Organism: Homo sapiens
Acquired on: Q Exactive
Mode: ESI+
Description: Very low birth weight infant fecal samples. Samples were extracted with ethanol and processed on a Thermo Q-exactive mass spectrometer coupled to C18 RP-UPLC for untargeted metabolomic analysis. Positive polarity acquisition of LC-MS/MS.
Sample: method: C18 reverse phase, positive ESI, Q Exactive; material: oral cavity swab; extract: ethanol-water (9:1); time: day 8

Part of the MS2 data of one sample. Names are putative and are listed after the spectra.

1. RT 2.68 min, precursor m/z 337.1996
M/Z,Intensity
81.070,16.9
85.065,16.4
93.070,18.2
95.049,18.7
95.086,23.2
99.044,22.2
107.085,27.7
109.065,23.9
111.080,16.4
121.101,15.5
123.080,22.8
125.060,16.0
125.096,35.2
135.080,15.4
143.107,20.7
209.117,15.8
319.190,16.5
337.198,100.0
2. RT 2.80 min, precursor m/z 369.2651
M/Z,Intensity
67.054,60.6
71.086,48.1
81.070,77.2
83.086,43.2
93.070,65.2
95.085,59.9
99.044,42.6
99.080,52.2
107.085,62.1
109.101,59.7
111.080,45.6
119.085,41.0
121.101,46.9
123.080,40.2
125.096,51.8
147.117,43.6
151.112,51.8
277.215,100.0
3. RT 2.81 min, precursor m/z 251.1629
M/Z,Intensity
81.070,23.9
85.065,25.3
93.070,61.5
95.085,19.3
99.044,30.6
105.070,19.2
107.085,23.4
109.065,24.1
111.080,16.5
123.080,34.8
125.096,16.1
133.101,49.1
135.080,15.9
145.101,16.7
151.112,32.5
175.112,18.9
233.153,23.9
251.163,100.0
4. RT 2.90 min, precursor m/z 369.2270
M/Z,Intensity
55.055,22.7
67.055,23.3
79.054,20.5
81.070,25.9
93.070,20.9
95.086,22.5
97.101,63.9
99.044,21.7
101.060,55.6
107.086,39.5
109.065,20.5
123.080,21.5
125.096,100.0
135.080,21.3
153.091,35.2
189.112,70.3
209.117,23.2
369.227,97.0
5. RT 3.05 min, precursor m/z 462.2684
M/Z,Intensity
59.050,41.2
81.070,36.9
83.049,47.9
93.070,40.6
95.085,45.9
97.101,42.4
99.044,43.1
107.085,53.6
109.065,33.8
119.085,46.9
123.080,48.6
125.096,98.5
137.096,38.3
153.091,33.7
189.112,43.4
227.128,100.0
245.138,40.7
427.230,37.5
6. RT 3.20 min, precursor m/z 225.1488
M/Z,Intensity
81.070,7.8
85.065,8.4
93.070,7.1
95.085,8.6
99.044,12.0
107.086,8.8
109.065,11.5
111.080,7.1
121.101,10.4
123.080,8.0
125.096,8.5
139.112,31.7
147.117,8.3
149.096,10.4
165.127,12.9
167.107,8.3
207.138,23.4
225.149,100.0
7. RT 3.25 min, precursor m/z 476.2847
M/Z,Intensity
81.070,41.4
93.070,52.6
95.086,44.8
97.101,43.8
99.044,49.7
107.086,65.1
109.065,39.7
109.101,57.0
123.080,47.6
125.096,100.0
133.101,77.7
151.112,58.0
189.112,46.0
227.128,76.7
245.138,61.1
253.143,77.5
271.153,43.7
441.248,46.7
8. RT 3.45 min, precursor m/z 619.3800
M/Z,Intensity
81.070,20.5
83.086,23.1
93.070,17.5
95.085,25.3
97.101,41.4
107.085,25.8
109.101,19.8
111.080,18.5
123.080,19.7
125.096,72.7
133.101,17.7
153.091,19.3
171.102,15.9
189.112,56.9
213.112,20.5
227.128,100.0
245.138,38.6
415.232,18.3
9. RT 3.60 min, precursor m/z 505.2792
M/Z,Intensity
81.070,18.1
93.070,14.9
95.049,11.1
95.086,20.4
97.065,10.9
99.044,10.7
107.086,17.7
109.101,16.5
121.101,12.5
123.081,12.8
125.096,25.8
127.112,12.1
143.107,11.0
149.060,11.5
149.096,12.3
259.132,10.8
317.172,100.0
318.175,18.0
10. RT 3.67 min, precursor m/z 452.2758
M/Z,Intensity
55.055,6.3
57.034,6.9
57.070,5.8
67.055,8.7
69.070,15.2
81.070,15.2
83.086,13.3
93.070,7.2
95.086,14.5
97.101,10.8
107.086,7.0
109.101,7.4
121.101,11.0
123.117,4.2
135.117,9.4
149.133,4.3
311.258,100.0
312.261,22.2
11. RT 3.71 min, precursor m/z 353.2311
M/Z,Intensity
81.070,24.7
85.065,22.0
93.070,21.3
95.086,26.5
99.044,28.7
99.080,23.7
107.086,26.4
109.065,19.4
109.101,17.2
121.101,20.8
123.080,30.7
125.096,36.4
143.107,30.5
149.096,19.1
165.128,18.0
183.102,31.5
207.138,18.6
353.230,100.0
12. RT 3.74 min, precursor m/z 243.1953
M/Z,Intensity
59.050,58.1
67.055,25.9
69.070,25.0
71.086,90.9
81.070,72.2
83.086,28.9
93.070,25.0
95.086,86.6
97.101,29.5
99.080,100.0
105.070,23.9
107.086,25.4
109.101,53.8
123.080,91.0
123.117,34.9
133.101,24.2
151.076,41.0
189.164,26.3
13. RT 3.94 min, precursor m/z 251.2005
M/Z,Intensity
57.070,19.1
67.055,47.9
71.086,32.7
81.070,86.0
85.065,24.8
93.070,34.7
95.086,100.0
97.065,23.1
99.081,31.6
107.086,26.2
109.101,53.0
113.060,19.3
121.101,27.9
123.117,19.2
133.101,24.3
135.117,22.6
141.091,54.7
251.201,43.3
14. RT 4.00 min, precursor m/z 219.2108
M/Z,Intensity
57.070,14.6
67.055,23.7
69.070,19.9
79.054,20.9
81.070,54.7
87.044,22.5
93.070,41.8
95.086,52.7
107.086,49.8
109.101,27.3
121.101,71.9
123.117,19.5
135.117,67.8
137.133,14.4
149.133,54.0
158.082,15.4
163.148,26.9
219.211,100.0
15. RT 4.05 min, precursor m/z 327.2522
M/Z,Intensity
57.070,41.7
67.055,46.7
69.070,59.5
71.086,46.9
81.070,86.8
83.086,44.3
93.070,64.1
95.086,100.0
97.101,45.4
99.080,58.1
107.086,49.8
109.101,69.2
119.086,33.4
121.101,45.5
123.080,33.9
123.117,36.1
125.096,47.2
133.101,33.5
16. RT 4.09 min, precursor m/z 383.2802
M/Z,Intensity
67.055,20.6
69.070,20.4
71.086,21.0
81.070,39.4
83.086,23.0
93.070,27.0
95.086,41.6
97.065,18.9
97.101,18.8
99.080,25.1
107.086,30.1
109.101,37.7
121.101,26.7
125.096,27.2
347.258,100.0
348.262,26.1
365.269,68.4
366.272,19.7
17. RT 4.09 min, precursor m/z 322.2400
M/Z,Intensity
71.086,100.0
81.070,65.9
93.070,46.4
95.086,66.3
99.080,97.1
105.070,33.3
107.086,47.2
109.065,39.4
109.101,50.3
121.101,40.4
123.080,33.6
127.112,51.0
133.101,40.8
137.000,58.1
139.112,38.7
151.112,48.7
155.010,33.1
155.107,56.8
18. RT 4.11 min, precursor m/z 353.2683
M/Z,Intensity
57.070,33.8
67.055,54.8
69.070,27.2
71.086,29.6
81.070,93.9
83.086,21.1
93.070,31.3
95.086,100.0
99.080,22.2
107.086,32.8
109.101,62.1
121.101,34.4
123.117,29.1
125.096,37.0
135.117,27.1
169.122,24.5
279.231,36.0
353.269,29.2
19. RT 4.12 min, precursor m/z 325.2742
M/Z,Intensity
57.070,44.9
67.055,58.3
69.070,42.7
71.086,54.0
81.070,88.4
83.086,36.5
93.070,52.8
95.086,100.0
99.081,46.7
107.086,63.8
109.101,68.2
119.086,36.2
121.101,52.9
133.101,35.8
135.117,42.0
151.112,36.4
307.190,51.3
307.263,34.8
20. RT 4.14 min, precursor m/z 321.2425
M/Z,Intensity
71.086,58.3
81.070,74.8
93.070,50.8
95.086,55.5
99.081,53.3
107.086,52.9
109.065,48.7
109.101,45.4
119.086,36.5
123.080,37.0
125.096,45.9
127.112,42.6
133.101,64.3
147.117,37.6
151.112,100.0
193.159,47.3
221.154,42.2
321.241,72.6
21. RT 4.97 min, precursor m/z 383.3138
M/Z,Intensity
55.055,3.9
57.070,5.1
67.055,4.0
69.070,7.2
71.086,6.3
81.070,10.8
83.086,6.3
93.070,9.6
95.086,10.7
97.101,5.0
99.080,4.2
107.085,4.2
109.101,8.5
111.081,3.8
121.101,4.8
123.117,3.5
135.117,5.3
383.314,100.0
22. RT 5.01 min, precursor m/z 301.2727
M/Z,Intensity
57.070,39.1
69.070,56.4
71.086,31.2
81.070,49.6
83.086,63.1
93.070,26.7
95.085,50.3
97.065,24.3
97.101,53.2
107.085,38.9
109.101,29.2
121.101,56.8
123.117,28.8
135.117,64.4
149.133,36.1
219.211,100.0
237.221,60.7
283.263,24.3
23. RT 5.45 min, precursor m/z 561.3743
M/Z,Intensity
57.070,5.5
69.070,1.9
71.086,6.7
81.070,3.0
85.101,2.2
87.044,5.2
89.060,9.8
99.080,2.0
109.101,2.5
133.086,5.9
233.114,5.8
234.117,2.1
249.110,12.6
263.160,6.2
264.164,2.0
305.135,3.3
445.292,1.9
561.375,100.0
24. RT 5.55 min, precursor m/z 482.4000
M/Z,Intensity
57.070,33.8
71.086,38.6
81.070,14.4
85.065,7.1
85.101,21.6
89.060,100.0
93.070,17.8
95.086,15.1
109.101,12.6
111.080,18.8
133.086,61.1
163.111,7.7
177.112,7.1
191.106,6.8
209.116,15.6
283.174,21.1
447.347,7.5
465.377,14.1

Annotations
1 (337.1996): Best ion formula, uncertain: C19H29O5+. This ion alone may not settle the call.
Fragment ions: 337.198: precursor | 319.190: C19H27O4+ | 209.117: C12H17O3+ | 143.107: C8H15O2+ | 125.060: C7H9O2+ | 111.080: C7H11O+ | 109.065: C7H9O+ | 107.085: C8H11+ | 99.044: C5H7O2+ | 95.086: C7H11+ | 95.049: C6H7O+ | 93.070: C7H9+ | 85.065: C5H9O+ | 81.070: C6H9+
2 (369.2651): Best ion formula, uncertain: C21H37O5+.
Fragment ions: 277.215: C18H29O2+ | 151.112: C10H15O+ | 147.117: C11H15+ | 119.085: C9H11+ | 111.080: C7H11O+ | 109.101: C8H13+ | 107.085: C8H11+ | 99.080: C6H11O+ | 99.044: C5H7O2+ | 95.085: C7H11+ | 93.070: C7H9+ | 83.086: C6H11+ | 81.070: C6H9+ | 71.086: C5H11+ | 67.054: C5H7+
3 (251.1629): Level 3: related to the [M+H]+ ion of 1-methyl-4-(6-methylhept-5-en-2-yl)-2,3-dioxabicyclo[2.2.2]oct-5-ene, CC(C)=CCCC(C)C12C=CC(C)(CC1)OO2, with +O -H2 (+13.9793 Da). Ion C15H23O3+, neutral C15H22O3. The formula is firmer than the structure.
Fragment ions: 251.163: precursor | 233.153: C15H21O2+ | 175.112: C12H15O+ | 151.112: C10H15O+ | 145.101: C11H13+ | 111.080: C7H11O+ | 109.065: C7H9O+ | 107.085: C8H11+ | 105.070: C8H9+ | 99.044: C5H7O2+ | 95.085: C7H11+ | 93.070: C7H9+ | 85.065: C5H9O+ | 81.070: C6H9+
4 (369.2270): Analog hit: 2-[5-[2-[2-[5-(2-oxopropyl)oxolan-2-yl]propanoyloxy]butyl]oxolan-2-yl]propanoic acid | CCC(CC1CCC(C(C)C(=O)O)O1)OC(=O)C(C)C1CCC(CC(C)=O)O1 | [M+H-H2O]+ | delta -12.0000 | -C. Ion formula C20H33O6+. The formula is firmer than the structure.
Fragment ions: 369.227: precursor | 189.112: C9H17O4+ | 153.091: C9H13O2+ | 109.065: C7H9O+ | 107.086: C8H11+ | 101.060: C5H9O2+ | 99.044: C5H7O2+ | 97.101: C7H13+ | 95.086: C7H11+ | 93.070: C7H9+ | 81.070: C6H9+ | 79.054: C6H7+ | 67.055: C5H7+ | 55.055: C4H7+
5 (462.2684): C22H40NO9+; most likely C22H36O9 as [M+NH4]+. No structure assigned.
Fragment ions: 245.138: C12H21O5+ | 227.128: C12H19O4+ | 189.112: C9H17O4+ | 153.091: C9H13O2+ | 137.096: C9H13O+ | 119.085: C9H11+ | 109.065: C7H9O+ | 107.085: C8H11+ | 99.044: C5H7O2+ | 97.101: C7H13+ | 95.085: C7H11+ | 93.070: C7H9+ | 83.049: C5H7O+ | 81.070: C6H9+ | 59.050: C3H7O+
6 (225.1488): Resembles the [M+H-H2O]+ spectrum of 2-(6-hydroxy-6-methyloctyl)-2H-furan-5-one (CCC(C)(O)CCCCCC1C=CC(=O)O1, m/z 209.1536); the precursor differs by +O. That gives C13H21O3+. The scaffold is a hypothesis.
Fragment ions: 225.149: precursor | 207.138: C13H19O2+ | 167.107: C10H15O2+ | 165.127: C11H17O+ | 147.117: C11H15+ | 139.112: C9H15O+ | 111.080: C7H11O+ | 109.065: C7H9O+ | 107.086: C8H11+ | 99.044: C5H7O2+ | 95.085: C7H11+ | 93.070: C7H9+ | 85.065: C5H9O+ | 81.070: C6H9+
7 (476.2847): C23H42NO9+; most likely C23H38O9 as [M+NH4]+. No structure assigned.
Fragment ions: 441.248: C23H37O8+ | 271.153: C14H23O5+ | 253.143: C14H21O4+ | 245.138: C12H21O5+ | 227.128: C12H19O4+ | 189.112: C9H17O4+ | 151.112: C10H15O+ | 109.101: C8H13+ | 109.065: C7H9O+ | 107.086: C8H11+ | 99.044: C5H7O2+ | 97.101: C7H13+ | 95.086: C7H11+ | 93.070: C7H9+ | 81.070: C6H9+
8 (619.3800): Ion formula C30H55N2O11+; adduct and structure open. This ion alone may not settle the call.
Fragment ions: 415.232: C21H35O8+ | 245.138: C12H21O5+ | 227.128: C12H19O4+ | 213.112: C11H17O4+ | 189.112: C9H17O4+ | 171.102: C9H15O3+ | 153.091: C9H13O2+ | 111.080: C7H11O+ | 109.101: C8H13+ | 107.085: C8H11+ | 97.101: C7H13+ | 95.085: C7H11+ | 93.070: C7H9+ | 83.086: C6H11+ | 81.070: C6H9+
9 (505.2792): C26H42NaO8+; most likely C26H42O8 as [M+Na]+. No structure assigned.
Fragment ions: 317.172: C17H26NaO4+ | 259.132: C16H19O3+ | 149.060: C9H9O2+ | 143.107: C8H15O2+ | 127.112: C8H15O+ | 109.101: C8H13+ | 107.086: C8H11+ | 99.044: C5H7O2+ | 97.065: C6H9O+ | 95.086: C7H11+ | 95.049: C6H7O+ | 93.070: C7H9+ | 81.070: C6H9+
10 (452.2758): lysophosphatidylethanolamine; LPE 16:1; C21H42NO7P; [M+H]+.
Fragment ions: 311.258: C19H35O3+ | 149.133: C11H17+ | 135.117: C10H15+ | 123.117: C9H15+ | 109.101: C8H13+ | 107.086: C8H11+ | 97.101: C7H13+ | 95.086: C7H11+ | 93.070: C7H9+ | 83.086: C6H11+ | 81.070: C6H9+ | 69.070: C5H9+ | 67.055: C5H7+ | 57.070: C4H9+ | 57.034: C3H5O+ | 55.055: C4H7+
11 (353.2311): Ion formula C20H33O5+; adduct and structure open.
Fragment ions: 353.230: precursor | 207.138: C13H19O2+ | 183.102: C10H15O3+ | 165.128: C11H17O+ | 143.107: C8H15O2+ | 109.101: C8H13+ | 109.065: C7H9O+ | 107.086: C8H11+ | 99.080: C6H11O+ | 99.044: C5H7O2+ | 95.086: C7H11+ | 93.070: C7H9+ | 85.065: C5H9O+ | 81.070: C6H9+
12 (243.1953): C14H27O3+; most likely C14H26O3 as [M+H]+. No structure assigned.
Fragment ions: 189.164: C14H21+ | 123.117: C9H15+ | 109.101: C8H13+ | 107.086: C8H11+ | 105.070: C8H9+ | 99.080: C6H11O+ | 97.101: C7H13+ | 95.086: C7H11+ | 93.070: C7H9+ | 83.086: C6H11+ | 81.070: C6H9+ | 71.086: C5H11+ | 69.070: C5H9+ | 67.055: C5H7+ | 59.050: C3H7O+
Chance of each structure for C14H26O3 [M+H]+: 9-oxotetradecanoic acid, CCCCCC(=O)CCCCCCCC(=O)O: 0.41 | something else: 0.59
13 (251.2005): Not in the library, but it fragments like b-Caryophyllene oxide (C=C1CCC2OC2(C)CCC2C1CC2(C)C) offset by +30.0106 = +CH2O. So [M+H]+ of C16H26O2. Treat the relationship as a lead only.
Fragment ions: 251.201: precursor | 141.091: C8H13O2+ | 135.117: C10H15+ | 123.117: C9H15+ | 113.060: C6H9O2+ | 109.101: C8H13+ | 107.086: C8H11+ | 99.081: C6H11O+ | 97.065: C6H9O+ | 95.086: C7H11+ | 93.070: C7H9+ | 85.065: C5H9O+ | 81.070: C6H9+ | 67.055: C5H7+ | 57.070: C4H9+
14 (219.2108): Ion formula C16H27+; adduct and structure open.
Fragment ions: 219.211: precursor | 163.148: C12H19+ | 149.133: C11H17+ | 137.133: C10H17+ | 135.117: C10H15+ | 123.117: C9H15+ | 109.101: C8H13+ | 107.086: C8H11+ | 95.086: C7H11+ | 93.070: C7H9+ | 81.070: C6H9+ | 79.054: C6H7+ | 69.070: C5H9+ | 67.055: C5H7+ | 57.070: C4H9+
15 (327.2522): C19H35O4+; most likely C19H34O4 as [M+H]+. No structure assigned.
Fragment ions: 123.117: C9H15+ | 119.086: C9H11+ | 109.101: C8H13+ | 107.086: C8H11+ | 99.080: C6H11O+ | 97.101: C7H13+ | 95.086: C7H11+ | 93.070: C7H9+ | 83.086: C6H11+ | 81.070: C6H9+ | 71.086: C5H11+ | 69.070: C5H9+ | 67.055: C5H7+ | 57.070: C4H9+
16 (383.2802): Best ion formula, uncertain: C22H39O5+.
Fragment ions: 365.269: C22H37O4+ | 347.258: C22H35O3+ | 109.101: C8H13+ | 107.086: C8H11+ | 99.080: C6H11O+ | 97.101: C7H13+ | 97.065: C6H9O+ | 95.086: C7H11+ | 93.070: C7H9+ | 83.086: C6H11+ | 81.070: C6H9+ | 71.086: C5H11+ | 69.070: C5H9+ | 67.055: C5H7+
17 (322.2400): Ion formula C19H32NO3+; adduct and structure open.
Fragment ions: 155.107: C9H15O2+ | 151.112: C10H15O+ | 139.112: C9H15O+ | 127.112: C8H15O+ | 109.101: C8H13+ | 109.065: C7H9O+ | 107.086: C8H11+ | 105.070: C8H9+ | 99.080: C6H11O+ | 95.086: C7H11+ | 93.070: C7H9+ | 81.070: C6H9+ | 71.086: C5H11+
18 (353.2683): Level 3: related to FA 18:3;O, with +C3H6O (+58.0419 Da). Ion C21H37O4+, neutral C21H36O4. The link is tentative.
Fragment ions: 353.269: precursor | 135.117: C10H15+ | 123.117: C9H15+ | 109.101: C8H13+ | 107.086: C8H11+ | 99.080: C6H11O+ | 95.086: C7H11+ | 93.070: C7H9+ | 83.086: C6H11+ | 81.070: C6H9+ | 71.086: C5H11+ | 69.070: C5H9+ | 67.055: C5H7+ | 57.070: C4H9+
19 (325.2742): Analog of FA 18:2; mass difference +44.0262, +C2H4O. Formula C20H36O3, [M+H]+. The formula is firmer than the structure.
Fragment ions: 151.112: C10H15O+ | 135.117: C10H15+ | 119.086: C9H11+ | 109.101: C8H13+ | 107.086: C8H11+ | 99.081: C6H11O+ | 95.086: C7H11+ | 93.070: C7H9+ | 83.086: C6H11+ | 81.070: C6H9+ | 71.086: C5H11+ | 69.070: C5H9+ | 67.055: C5H7+ | 57.070: C4H9+
20 (321.2425): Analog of FA 18:4; mass difference +44.0262, +C2H4O. That gives C20H32O3 ([M+H]+). The link is tentative.
Fragment ions: 321.241: precursor | 193.159: C13H21O+ | 151.112: C10H15O+ | 147.117: C11H15+ | 127.112: C8H15O+ | 119.086: C9H11+ | 109.101: C8H13+ | 109.065: C7H9O+ | 107.086: C8H11+ | 99.081: C6H11O+ | 95.086: C7H11+ | 93.070: C7H9+ | 81.070: C6H9+ | 71.086: C5H11+
21 (383.3138): Ion formula C23H43O4+; adduct and structure open.
Fragment ions: 383.314: precursor | 135.117: C10H15+ | 123.117: C9H15+ | 111.081: C7H11O+ | 109.101: C8H13+ | 107.085: C8H11+ | 99.080: C6H11O+ | 97.101: C7H13+ | 95.086: C7H11+ | 93.070: C7H9+ | 83.086: C6H11+ | 81.070: C6H9+ | 71.086: C5H11+ | 69.070: C5H9+ | 67.055: C5H7+ | 57.070: C4H9+ | 55.055: C4H7+
Chance of each structure for C23H42O4 [M+H]+: [(E,2S)-2-hydroxy-4-oxohenicos-12-enyl] acetate, CCCCCCCCC=CCCCCCCCC(=O)CC(O)COC(C)=O: 0.10 | something else: 0.90
22 (301.2727): C18H37O3+; most likely C18H36O3 as [M+H]+. No structure assigned. Class: Fatty Acyls.
Fragment ions: 283.263: C18H35O2+ | 237.221: C16H29O+ | 219.211: C16H27+ | 149.133: C11H17+ | 135.117: C10H15+ | 123.117: C9H15+ | 109.101: C8H13+ | 107.085: C8H11+ | 97.101: C7H13+ | 97.065: C6H9O+ | 95.085: C7H11+ | 93.070: C7H9+ | 83.086: C6H11+ | 81.070: C6H9+ | 71.086: C5H11+ | 69.070: C5H9+ | 57.070: C4H9+
Chance of each structure for C18H36O3 [M+H]+: ethyl 10-hydroxyhexadecanoate, CCCCCCC(O)CCCCCCCCC(=O)OCC: 0.09 | ethyl 9-hydroxyhexadecanoate, CCCCCCCC(O)CCCCCCCC(=O)OCC: 0.05 | something else: 0.86
23 (561.3743): C31H54NaO7+; most likely C31H54O7 as [M+Na]+. No structure assigned. Class: Glycerolipids. This ion alone may not settle the call.
Fragment ions: 561.375: precursor | 445.292: C25H42NaO5+ | 305.135: C15H22NaO5+ | 263.160: C14H24NaO3+ | 249.110: C12H18NaO4+ | 233.114: C12H18NaO3+ | 109.101: C8H13+ | 99.080: C6H11O+ | 87.044: C4H7O2+ | 85.101: C6H13+ | 81.070: C6H9+ | 71.086: C5H11+ | 69.070: C5H9+ | 57.070: C4H9+
24 (482.4000): Ion formula C32H52NO2+; adduct and structure open. This ion alone may not settle the call.
Fragment ions: 191.106: C12H15O2+ | 163.111: C11H15O+ | 111.080: C7H11O+ | 109.101: C8H13+ | 95.086: C7H11+ | 93.070: C7H9+ | 85.101: C6H13+ | 85.065: C5H9O+ | 81.070: C6H9+ | 71.086: C5H11+ | 57.070: C4H9+
